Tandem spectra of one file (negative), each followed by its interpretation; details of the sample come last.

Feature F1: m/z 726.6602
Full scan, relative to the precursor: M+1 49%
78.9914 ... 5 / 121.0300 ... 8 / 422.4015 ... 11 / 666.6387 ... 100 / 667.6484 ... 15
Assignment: The ion is C44H88NO6-. tR 18.9 min. Collision energy 30.
Annotated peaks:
121.0300: C7H5O2-
422.4015: C27H52NO2-
666.6387: C42H84NO4- loss of C2H4O2

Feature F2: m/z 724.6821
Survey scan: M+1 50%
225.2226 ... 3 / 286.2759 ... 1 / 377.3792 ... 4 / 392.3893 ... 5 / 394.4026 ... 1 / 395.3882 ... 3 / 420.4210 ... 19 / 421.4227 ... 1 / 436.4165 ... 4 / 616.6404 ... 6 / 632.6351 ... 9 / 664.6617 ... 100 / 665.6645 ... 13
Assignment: The ion is C45H90NO5-. tR 19.8 min. Collision energy 30.
Annotated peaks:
377.3792: C26H49O-
392.3893: C26H50NO-
420.4210: C28H54NO-
616.6404: C42H82NO- loss of C3H8O4
632.6351: C42H82NO2- loss of C3H8O3
664.6617: C43H86NO3- loss of C2H4O2

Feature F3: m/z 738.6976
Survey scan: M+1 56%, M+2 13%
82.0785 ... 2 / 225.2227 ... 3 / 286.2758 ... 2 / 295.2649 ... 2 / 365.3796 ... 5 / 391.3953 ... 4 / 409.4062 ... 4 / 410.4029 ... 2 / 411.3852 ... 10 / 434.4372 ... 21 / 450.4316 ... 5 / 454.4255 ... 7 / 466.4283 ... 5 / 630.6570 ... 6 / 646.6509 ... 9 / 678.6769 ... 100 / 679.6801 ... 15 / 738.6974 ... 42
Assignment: The ion is C46H92NO5-. tR 19.9 min. Collision energy 30.
Annotated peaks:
365.3796: C25H49O-
391.3953: C27H51O-
411.3852: C26H51O3-
434.4372: C29H56NO-
450.4316: C29H56NO2-
454.4255: C28H56NO3-
630.6570: C43H84NO- loss of C3H8O4
646.6509: C43H84NO2- loss of C3H8O3
678.6769: C44H88NO3- loss of C2H4O2
738.6974: precursor

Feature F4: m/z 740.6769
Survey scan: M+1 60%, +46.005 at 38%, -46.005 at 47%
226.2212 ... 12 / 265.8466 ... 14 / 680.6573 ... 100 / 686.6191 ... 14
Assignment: The ion is C45H90NO6-. tR 19.6 min. Collision energy 30.
Annotated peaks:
680.6573: C43H86NO4- loss of C2H4O2

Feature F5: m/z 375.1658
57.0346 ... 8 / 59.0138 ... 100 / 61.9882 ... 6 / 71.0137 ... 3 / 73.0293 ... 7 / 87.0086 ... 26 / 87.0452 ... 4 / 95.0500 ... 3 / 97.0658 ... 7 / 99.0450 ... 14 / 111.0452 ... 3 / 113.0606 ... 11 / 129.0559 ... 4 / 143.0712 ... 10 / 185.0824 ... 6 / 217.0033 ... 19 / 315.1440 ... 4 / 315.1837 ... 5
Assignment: The ion is C17H27O9-. Another ion of the same compound would help confirm this. tR 27.0 min. Collision energy 30.
Annotated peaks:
57.0346: C3H5O-
59.0138: C2H3O2-
73.0293: C3H5O2-
87.0086: C3H3O3-
97.0658: C6H9O-
99.0450: C5H7O2-
113.0606: C6H9O2-
129.0559: C6H9O3-
143.0712: C7H11O3-
185.0824: C9H13O4- loss of C8H14O5

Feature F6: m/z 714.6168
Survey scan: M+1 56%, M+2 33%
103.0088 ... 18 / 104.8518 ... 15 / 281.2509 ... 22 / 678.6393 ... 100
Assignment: The ion is C43H85ClNO4-. Another ion of the same compound would help confirm this. tR 19.0 min. Collision energy 30.
Annotated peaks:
678.6393: C43H84NO4- loss of HCl

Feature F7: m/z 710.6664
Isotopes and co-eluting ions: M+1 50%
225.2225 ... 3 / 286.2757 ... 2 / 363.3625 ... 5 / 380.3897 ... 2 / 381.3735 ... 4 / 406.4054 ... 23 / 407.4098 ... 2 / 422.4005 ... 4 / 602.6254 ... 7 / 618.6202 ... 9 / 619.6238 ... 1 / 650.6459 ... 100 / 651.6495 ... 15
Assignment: The ion is C44H88NO5-. tR 19.4 min. Collision energy 30.
Annotated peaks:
363.3625: C25H47O-
381.3735: C25H49O2-
406.4054: C27H52NO-
422.4005: C27H52NO2-
602.6254: C41H80NO- loss of C3H8O4
618.6202: C41H80NO2- loss of C3H8O3
650.6459: C42H84NO3- loss of C2H4O2

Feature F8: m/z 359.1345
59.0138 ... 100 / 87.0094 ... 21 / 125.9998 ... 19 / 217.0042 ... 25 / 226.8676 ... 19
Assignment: The ion is C16H23O9-. tR 27.4 min. Collision energy 30.
Annotated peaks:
59.0138: C2H3O2-
87.0094: C3H3O3-

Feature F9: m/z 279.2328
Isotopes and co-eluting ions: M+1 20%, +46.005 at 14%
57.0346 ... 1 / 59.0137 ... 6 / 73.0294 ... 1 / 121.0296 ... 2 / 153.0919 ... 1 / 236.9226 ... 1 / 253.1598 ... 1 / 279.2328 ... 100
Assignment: Ion C18H31O2-, likely [M-H]- of C18H32O2; structure open. tR 21.0 min. Collision energy 30.
Chance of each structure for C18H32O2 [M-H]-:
4-(4-pentylcyclohexyl)cyclohexane-1-carboxylic acid, CCCCCC1CCC(C2CCC(C(=O)O)CC2)CC1 (41%)
CCCCCCC1OCC2(CO)C(C)C=C(C)C1C2C (3%)
1-cyclohexyl-4-pentylcyclohexane-1-carboxylic acid, CCCCCC1CCC(C(=O)O)(C2CCCCC2)CC1 (3%)
CCCCCCCC1CCC2CC(C(=O)O)CCC2C1 (3%)
other (50%)
Annotated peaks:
57.0346: C3H5O-
59.0137: C2H3O2-
73.0294: C3H5O2-
153.0919: C9H13O2- loss of C9H18
279.2328: precursor

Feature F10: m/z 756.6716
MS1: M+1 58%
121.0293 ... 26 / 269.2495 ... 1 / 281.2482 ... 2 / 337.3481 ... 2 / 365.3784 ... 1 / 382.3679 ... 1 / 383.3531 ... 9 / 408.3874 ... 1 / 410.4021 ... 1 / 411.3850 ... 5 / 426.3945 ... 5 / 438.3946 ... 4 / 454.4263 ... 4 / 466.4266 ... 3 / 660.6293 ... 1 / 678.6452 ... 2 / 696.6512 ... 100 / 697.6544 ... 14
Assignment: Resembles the [M+CH3COO]- spectrum of Cer 42:0;O4 (m/z 742.6566); the precursor differs by +CH2. That gives C43H87NO5 ([M+CH3COO]-). Likely change: one more CH2 (methylated form or homolog). Treat the relationship as a lead only. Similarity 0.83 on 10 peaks. tR 18.8 min. Collision energy 30.
Annotated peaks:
269.2495: C17H33O2-
281.2482: C18H33O2-
337.3481: C23H45O-
383.3531: C24H47O3-
426.3945: C26H52NO3-
438.3946: C27H52NO3-
660.6293: C43H82NO3- loss of C2H8O4
696.6512: C43H86NO5- loss of C2H4O2

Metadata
Organism or sample type: Caenorhabditis elegans
Mass spectrometer: Thermo Orbitrap ID-X Tribrid
Medium: NGM plates with OP50, 51 mM NaCl
Genotype: wild type
Material: whole worms (day 1 adults)
Method: negative mode lipidomics, C18
Time: day 1 adult
This injection: sample source: C.Elegans tissue
Dataset: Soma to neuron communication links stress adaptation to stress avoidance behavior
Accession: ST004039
